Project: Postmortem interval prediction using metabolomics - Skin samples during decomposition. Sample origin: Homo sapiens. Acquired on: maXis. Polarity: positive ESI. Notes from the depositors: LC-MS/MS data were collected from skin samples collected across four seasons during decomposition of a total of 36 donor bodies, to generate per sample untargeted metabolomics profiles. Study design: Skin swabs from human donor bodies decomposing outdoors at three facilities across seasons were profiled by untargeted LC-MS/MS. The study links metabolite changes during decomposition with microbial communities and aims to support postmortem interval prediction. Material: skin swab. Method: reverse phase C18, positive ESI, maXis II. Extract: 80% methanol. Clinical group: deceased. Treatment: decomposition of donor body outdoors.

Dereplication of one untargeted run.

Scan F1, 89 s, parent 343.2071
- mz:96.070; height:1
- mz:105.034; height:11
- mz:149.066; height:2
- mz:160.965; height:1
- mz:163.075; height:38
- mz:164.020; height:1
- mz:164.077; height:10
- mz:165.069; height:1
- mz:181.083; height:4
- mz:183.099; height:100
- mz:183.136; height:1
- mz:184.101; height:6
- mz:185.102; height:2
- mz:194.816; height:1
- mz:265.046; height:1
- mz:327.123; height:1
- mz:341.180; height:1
Fragment formulas: 183.099 C8H16NaO3+, 105.034 C7H5O+. Ion formula C16H32NaO6+; adduct and structure open. Confidence 0.97.

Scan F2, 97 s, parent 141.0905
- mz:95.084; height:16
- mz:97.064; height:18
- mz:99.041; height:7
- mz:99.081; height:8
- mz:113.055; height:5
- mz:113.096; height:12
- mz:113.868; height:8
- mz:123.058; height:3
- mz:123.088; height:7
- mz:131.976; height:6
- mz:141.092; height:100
Ion formula C8H13O2+; adduct and structure open. Confidence 0.95.
Candidates for C8H12O2 [M+H]+, with the chance of each: 10% 3,5,5-Trimethyl-1,2-cyclopentanedione, CC1CC(C)(C)C(=O)C1=O; 8% 3-Isopropyl-1,2-cyclopentanedione, CC(C)C1CCC(=O)C1=O; 4% 3-oxooct-7-enal, C=CCCCC(=O)CC=O; 4% 3-ethylidenehexane-2,5-dione, CC=C(CC(C)=O)C(C)=O; 74% other

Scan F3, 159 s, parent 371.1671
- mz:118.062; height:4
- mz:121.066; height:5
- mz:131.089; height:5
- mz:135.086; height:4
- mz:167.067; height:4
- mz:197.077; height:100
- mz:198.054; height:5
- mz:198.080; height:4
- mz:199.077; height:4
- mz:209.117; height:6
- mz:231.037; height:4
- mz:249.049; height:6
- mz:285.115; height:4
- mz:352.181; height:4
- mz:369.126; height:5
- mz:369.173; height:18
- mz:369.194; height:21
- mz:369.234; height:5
Ion formula C16H28NaO8+; adduct and structure open. This ion alone may not settle the call. Confidence 0.91.

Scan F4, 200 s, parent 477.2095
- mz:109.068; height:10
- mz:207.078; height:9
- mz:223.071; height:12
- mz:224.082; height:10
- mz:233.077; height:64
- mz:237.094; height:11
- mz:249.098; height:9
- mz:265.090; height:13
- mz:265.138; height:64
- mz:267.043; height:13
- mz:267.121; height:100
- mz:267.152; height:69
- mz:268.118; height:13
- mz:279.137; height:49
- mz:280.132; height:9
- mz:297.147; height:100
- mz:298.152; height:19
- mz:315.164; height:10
Ion C25H33O9+, likely [M+H]+ of C25H32O9; structure open. Confidence 0.94.

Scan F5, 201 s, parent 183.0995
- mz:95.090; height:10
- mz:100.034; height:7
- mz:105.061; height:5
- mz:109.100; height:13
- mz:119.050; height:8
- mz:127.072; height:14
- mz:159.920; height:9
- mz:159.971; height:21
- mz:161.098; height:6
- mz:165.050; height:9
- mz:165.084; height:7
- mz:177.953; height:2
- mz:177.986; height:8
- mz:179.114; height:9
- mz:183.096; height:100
Unknown.

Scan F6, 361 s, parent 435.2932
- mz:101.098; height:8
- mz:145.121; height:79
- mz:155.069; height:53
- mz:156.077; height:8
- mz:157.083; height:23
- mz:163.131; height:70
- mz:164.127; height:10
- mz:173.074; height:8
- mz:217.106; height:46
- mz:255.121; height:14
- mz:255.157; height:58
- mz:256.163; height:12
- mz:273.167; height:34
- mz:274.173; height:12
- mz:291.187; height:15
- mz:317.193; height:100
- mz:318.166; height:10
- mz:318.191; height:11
C22H42O8, [M+H]+: Bis[2-(2-butoxyethoxy)ethyl] hexandioate or an isomer (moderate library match). O=C(CCCCC(=O)OCCOCCOCCCC)OCCOCCOCCCC

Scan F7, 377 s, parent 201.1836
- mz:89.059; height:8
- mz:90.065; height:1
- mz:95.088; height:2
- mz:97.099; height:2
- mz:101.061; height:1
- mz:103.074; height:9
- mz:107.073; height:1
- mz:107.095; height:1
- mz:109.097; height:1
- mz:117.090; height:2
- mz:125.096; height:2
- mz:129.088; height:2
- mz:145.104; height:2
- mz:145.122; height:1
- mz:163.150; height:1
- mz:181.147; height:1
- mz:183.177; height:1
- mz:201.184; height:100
Ion formula C12H25O2+; adduct and structure open. Confidence 0.93.

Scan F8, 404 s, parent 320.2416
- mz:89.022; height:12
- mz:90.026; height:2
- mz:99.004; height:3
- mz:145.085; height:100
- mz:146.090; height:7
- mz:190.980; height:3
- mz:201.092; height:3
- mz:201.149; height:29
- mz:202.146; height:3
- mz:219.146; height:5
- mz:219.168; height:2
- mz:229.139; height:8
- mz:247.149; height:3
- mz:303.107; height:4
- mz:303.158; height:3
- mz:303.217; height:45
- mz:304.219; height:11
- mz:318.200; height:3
Ion C16H34NO5+, likely [M+NH4]+ of C16H30O5; structure open. Confidence 0.96.

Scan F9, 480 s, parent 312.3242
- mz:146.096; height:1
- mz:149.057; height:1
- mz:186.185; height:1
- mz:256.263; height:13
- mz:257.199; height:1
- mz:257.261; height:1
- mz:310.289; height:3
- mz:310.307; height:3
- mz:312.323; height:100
Assigned ions: 256.263 C16H34NO+, 186.185 C11H24NO+. Ion C20H42NO+, likely [M+H]+ of C20H41NO; structure open. Confidence 0.96.
